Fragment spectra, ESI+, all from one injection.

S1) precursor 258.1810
96.081  9% <C6H10N+ (C6H14N2O3 lost)>
112.076  6% <C6H10NO+ (C6H14N2O2 lost)>
114.092  100% <C6H12NO+ (C6H12N2O2 lost)>
115.095  10%
128.071  13% <C6H10NO2+ (C6H14N2O lost)>
131.118  6% <C6H15N2O+ (C6H9NO2 lost)>
224.128  10%
240.123  11%
241.154  29% <C12H21N2O3+ (NH3 lost)>
258.180  11% <C12H24N3O3+ precursor>
Which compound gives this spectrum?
The ion is C12H24N3O3+. Elutes at 0.8 min.

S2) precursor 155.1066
81.070  87% <C6H9+ (C3H6O2 lost)>
95.049  100% <C6H7O+ (C3H8O lost)>
95.086  50% <C7H11+ (C2H4O2 lost)>
97.065  100% <C6H9O+ (C3H6O lost)>
99.044  45% <C5H7O2+ (C4H8 lost)>
109.065  93% <C7H9O+ (C2H6O lost)>
111.044  88% <C6H7O2+ (C3H8 lost)>
113.964  62%
137.060  44%
155.106  56% <C9H15O2+ precursor>
Identity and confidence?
The ion is C9H15O2+. Elutes at 0.8 min.

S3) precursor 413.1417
167.072  1%
181.051  1% <C9H9O4+>
185.045  4% <C8H9O5+>
189.055  3% <C11H9O3+>
209.129  2%
246.127  1%
250.081  9% <C11H15NaO5+•>
251.088  13% <C11H16NaO5+ (C6H10O5 lost)>
282.148  2%
413.141  100% <C17H26NaO10+ precursor>
Which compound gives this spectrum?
C17H26NaO10+; most likely C17H26O10 as [M+Na]+. No structure assigned. Elutes at 0.8 min.
Chance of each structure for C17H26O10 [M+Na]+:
  COc1cc(CC(O)CO)cc(OC)c1OC1OC(CO)C(O)C(O)C1O: 0.19
  other: 0.81

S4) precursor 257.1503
96.081  4% <C6H10N+ (C6H11NO4 lost)>
100.076  3%
112.076  5% <C6H10NO+ (C6H11NO3 lost)>
114.091  100% <C6H12NO+ (C6H9NO3 lost)>
115.095  6%
128.071  7% <C6H10NO2+ (C6H11NO2 lost)>
224.128  4%
240.123  16% <C12H18NO4+ (NH3 lost)>
241.158  11%
257.154  4%
What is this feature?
The ion is C12H21N2O4+. Elutes at 0.8 min.

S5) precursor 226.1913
79.055  3% <C6H7+ (C6H17N3O lost)>
96.081  41% <C6H10N+ (C6H14N2O lost)>
97.065  2% <C6H9O+ (C6H15N3 lost)>
97.084  2%
113.107  10% <C6H13N2+ (C6H11NO lost)>
114.091  34% <C6H12NO+ (C6H12N2 lost)>
115.075  2%
209.164  41% <C12H21N2O+ (NH3 lost)>
210.168  3%
226.191  100% <C12H24N3O+ precursor>
Identity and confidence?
C12H24N3O+; most likely C12H23N3O as [M+H]+. No structure assigned. Elutes at 0.9 min.

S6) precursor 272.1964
96.081  9% <C6H10N+ (C7H16N2O3 lost)>
113.107  2%
114.091  19% <C6H12NO+ (C7H14N2O2 lost)>
209.164  17% <C12H21N2O+ (CH5NO2 lost)>
210.168  2%
227.175  100% <C12H23N2O2+ (CH3NO lost)>
228.178  17%
244.201  2%
255.170  6% <C13H23N2O3+ (NH3 lost)>
272.196  12% <C13H26N3O3+ precursor>
What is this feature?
Ion formula probably C13H26N3O3+. Another ion of the same compound would help confirm this. Elutes at 0.9 min.

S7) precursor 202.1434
81.070  19% <C6H9+ (C4H11NO3 lost)>
86.060  79% <C4H8NO+ (C6H12O2 lost)>
87.044  37% <C4H7O2+ (C6H13NO lost)>
99.044  47% <C5H7O2+ (C5H13NO lost)>
109.065  19% <C7H9O+ (C3H11NO2 lost)>
141.091  35% <C8H13O2+ (C2H7NO lost)>
169.086  29%
184.097  17%
184.133  100% <C10H18NO2+ (H2O lost)>
202.143  33% <C10H20NO3+ precursor>
Annotation?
C10H20NO3+; most likely C10H19NO3 as [M+H]+. No structure assigned. Elutes at 0.9 min.

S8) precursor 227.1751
79.055  2% <C6H7+ (C6H16N2O2 lost)>
96.081  20% <C6H10N+ (C6H13NO2 lost)>
97.084  2%
113.107  4% <C6H13N2+ (C6H10O2 lost)>
114.091  16% <C6H12NO+ (C6H11NO lost)>
115.095  1%
167.070  3%
209.164  23% <C12H21N2O+ (H2O lost)>
210.168  4%
227.175  100% <C12H23N2O2+ precursor>
What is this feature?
The ion is C12H23N2O2+. Elutes at 0.9 min.

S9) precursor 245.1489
96.081  21% <C6H10N+ (C5H11NO4 lost)>
100.076  11% <C5H10NO+ (C6H11NO3 lost)>
114.091  100% <C6H12NO+ (C5H9NO3 lost)>
115.095  7%
210.112  15% <C11H16NO3+ (H2O + NH3 lost)>
227.139  22% <C11H19N2O3+ (H2O lost)>
227.174  7%
228.123  17% <C11H18NO4+ (NH3 lost)>
228.159  11%
245.149  8% <C11H21N2O4+ precursor>
Best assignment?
C11H21N2O4+; most likely C11H20N2O4 as [M+H]+. No structure assigned. Elutes at 0.9 min.

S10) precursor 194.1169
89.060  41%
98.060  22% <C5H8NO+ (C6H8O lost)>
110.060  27% <C6H8NO+ (C5H8O lost)>
118.046  19%
135.044  30% <C8H7O2+ (C3H9N lost)>
151.075  14% <C9H11O2+ (C2H5N lost)>
152.107  100% <C9H14NO+ (C2H2O lost)>
153.111  12%
176.109  18%
194.117  74% <C11H16NO2+ precursor>
Which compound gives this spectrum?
The ion is C11H16NO2+. Elutes at 1.0 min.

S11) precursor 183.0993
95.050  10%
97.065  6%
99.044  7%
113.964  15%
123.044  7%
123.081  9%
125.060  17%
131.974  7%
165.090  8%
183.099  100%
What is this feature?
C6H11N6O+ fits the precursor and fragments; [M+H]+ of C6H10N6O. Structure not assigned. Elutes at 1.1 min.

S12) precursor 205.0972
118.065  8% <C8H8N+ (C3H5NO2 lost)>
132.081  4% <C9H10N+ (C2H3NO2 lost)>
144.081  11% <C10H10N+ (CH3NO2 lost)>
145.084  1%
146.060  71% <C9H8NO+ (C2H5NO lost)>
147.063  8%
159.091  7% <C10H11N2+ (CH2O2 lost)>
170.060  4% <C11H8NO+ (H2O + NH3 lost)>
188.070  100% <C11H10NO2+ (NH3 lost)>
189.074  15%
Best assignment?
Level 2: Tryptophan | C11H12N2O2 | [M+H]+ | NC(Cc1c[nH]c2ccccc12)C(=O)O Ambiguous: O=C(O)CNCc1c[nH]c2ccccc12 fits too. Compound class: Organoheterocyclic compounds > Indoles and derivatives. Elutes at 1.1 min.

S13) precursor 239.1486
84.960  10%
89.060  100% <C4H9O2+ (C6H14O4 lost)>
90.064  5%
133.086  44% <C6H13O3+ (C4H10O3 lost)>
151.096  4% <C6H15O4+ (C4H8O2 lost)>
177.112  5% <C8H17O4+ (C2H6O2 lost)>
188.059  5%
216.054  26%
234.064  5%
239.148  9% <C10H23O6+ precursor>
What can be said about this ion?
The ion is C10H23O6+. Likely class: Organooxygen compounds. Possibly formed in the source. Elutes at 1.1 min.

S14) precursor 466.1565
85.030  20%
87.045  43% <C4H7O2+>
97.029  69% <C5H5O2+>
114.093  18%
115.039  100% <C5H7O3+>
133.050  81% <C5H9O4+>
137.023  23% <C7H5O3+>
150.078  18%
155.034  78% <C7H7O4+>
249.158  29%
Best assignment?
The ion is C18H28NO13+. Elutes at 1.1 min.

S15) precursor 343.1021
87.045  32% <C4H7O2+>
97.030  5%
105.034  10% <C7H5O+>
114.092  15%
140.048  4%
163.075  15% <C10H11O2+ (C5H8O7 lost)>
175.096  13% <C8H15O4+ (C7H4O5 lost)>
181.049  100% <C9H9O4+ (C6H10O5 lost)>
182.053  11%
263.153  6%
Annotation?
The ion is C15H19O9+. Likely class: Tannins. Elutes at 1.1 min.

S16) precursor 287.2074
114.092  20% <C6H12NO+ (C7H15N3O2 lost)>
114.103  12% <C5H12N3+ (C8H15NO3 lost)>
130.098  17% <C5H12N3O+ (C8H15NO2 lost)>
158.092  10% <C6H12N3O2+ (C7H15NO lost)>
182.154  52% <C11H20NO+ (C2H7N3O2 lost)>
184.169  21% <C11H22NO+ (C2H5N3O2 lost)>
228.159  14% <C12H22NO3+ (CH5N3 lost)>
252.171  7% <C13H22N3O2+ (H2O + NH3 lost)>
270.180  11% <C13H24N3O3+ (NH3 lost)>
287.207  100% <C13H27N4O3+ precursor>
Identity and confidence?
Ion formula probably C13H27N4O3+. Elutes at 1.2 min.

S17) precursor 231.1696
86.097  3%
96.081  3%
114.092  100% <C6H12NO+ (C5H11NO2 lost)>
115.095  8%
131.118  6% <C6H15N2O+ (C5H8O2 lost)>
132.102  4%
157.097  4%
213.160  5% <C11H21N2O2+ (H2O lost)>
214.144  5% <C11H20NO3+ (NH3 lost)>
231.169  15% <C11H23N2O3+ precursor>
Identity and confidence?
The ion is C11H23N2O3+. Elutes at 1.2 min.
Chance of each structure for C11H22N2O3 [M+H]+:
  6-(5-hydroxypentanoylamino)hexanamide, NC(=O)CCCCCNC(=O)CCCCO: 0.24
  other: 0.76

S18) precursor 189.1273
105.070  23% <C8H9+ (C5H8O lost)>
137.060  26%
139.982  25%
145.101  21% <C11H13+ (C2H4O lost)>
147.117  100% <C11H15+ (C2H2O lost)>
156.093  19% <C12H12+•>
167.977  43%
171.117  38% <C13H15+ (H2O lost)>
173.081  34%
189.127  52% <C13H17O+ precursor>
Identity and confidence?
The ion is C13H17O+. Elutes at 1.2 min.

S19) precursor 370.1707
85.029  62% <C4H5O2+>
97.029  19% <C5H5O2+>
99.045  15%
103.039  72% <C4H7O3+>
114.092  17%
127.039  100% <C6H7O3+>
128.044  13%
145.049  63% <C6H9O4+>
163.060  51% <C6H11O5+>
173.094  22%
Annotation?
C14H28NO10+; most likely C14H24O10 as [M+NH4]+. No structure assigned. Likely class: Saccharolipids. Elutes at 1.2 min.
Chance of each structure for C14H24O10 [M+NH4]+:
  CCOC1OC(COC(=O)CC(C)(O)CC(=O)O)C(O)C(O)C1O: 0.23
  CCOC1OC(CO)C(OC(=O)CC(C)(O)CC(=O)O)C(O)C1O: 0.07
  other: 0.70

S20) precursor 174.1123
87.045  6%
97.065  16% <C6H9O+ (C2H7NO2 lost)>
109.065  5% <C7H9O+ (CH7NO2 lost)>
113.060  6% <C6H9O2+ (C2H7NO lost)>
114.092  100% <C6H12NO+ (C2H4O2 lost)>
115.095  7%
127.075  5% <C7H11O2+ (CH5NO lost)>
137.060  5%
139.075  8% <C8H11O2+ (H2O + NH3 lost)>
141.091  18%
What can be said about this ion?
The ion is C8H16NO3+. Elutes at 1.2 min.

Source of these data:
Source given for the study: Bike
Acquired on: Q Exactive
Preparation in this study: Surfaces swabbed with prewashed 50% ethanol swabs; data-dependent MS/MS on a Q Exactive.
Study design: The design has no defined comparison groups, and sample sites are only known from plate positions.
Setting: bike and helmet surfaces
Material: swab of bike, helmet or lock surface
Extract: 50% ethanol swab
Data set: Wide MS Course Human Habitat Group 1
MassIVE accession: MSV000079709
